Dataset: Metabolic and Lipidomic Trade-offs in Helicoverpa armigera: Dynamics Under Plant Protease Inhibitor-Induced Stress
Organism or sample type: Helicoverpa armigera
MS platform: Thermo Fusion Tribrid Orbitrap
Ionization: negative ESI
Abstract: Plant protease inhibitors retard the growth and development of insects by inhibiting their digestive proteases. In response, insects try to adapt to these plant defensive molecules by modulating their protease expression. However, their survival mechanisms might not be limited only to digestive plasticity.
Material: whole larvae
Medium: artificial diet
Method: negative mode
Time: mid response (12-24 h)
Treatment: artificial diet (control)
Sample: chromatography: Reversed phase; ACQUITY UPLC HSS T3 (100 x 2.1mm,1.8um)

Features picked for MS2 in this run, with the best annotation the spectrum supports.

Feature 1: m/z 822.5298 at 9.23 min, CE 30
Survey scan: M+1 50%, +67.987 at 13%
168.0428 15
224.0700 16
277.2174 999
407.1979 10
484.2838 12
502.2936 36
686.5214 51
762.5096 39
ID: Head-group and chain ions give phosphatidylcholine: PC 18:3_18:3, C44H76NO8P, [M+HCOO]-. Double-bond positions are not determined.

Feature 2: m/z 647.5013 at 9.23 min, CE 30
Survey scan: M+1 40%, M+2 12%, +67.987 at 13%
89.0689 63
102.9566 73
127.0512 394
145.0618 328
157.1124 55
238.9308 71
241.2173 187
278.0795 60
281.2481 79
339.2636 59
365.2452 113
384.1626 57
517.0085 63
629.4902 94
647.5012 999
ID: Main product ions: 365.2452 C20H33N2O4-, 241.2173 C15H29O2-, 145.0618 C5H9N2O3-, 127.0512 C5H7N2O2-. Ion C38H67N2O6-; neutral C38H68N2O6, RDBE 6; structure open.

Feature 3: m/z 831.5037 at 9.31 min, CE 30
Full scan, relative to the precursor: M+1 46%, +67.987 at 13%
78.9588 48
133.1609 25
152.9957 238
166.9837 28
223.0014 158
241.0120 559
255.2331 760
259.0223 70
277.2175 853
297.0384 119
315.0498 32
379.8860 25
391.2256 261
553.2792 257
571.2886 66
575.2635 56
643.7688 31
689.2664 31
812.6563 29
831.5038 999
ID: Peaks explained: 277.2175 C18H29O2-, 255.2331 C16H31O2-, 241.0120 C6H10O8P-. Lipid: PI 16:0_18:3 (C43H77O13P, [M-H]-). Chain lengths come from the fragments; sn-positions and double-bond positions are open.
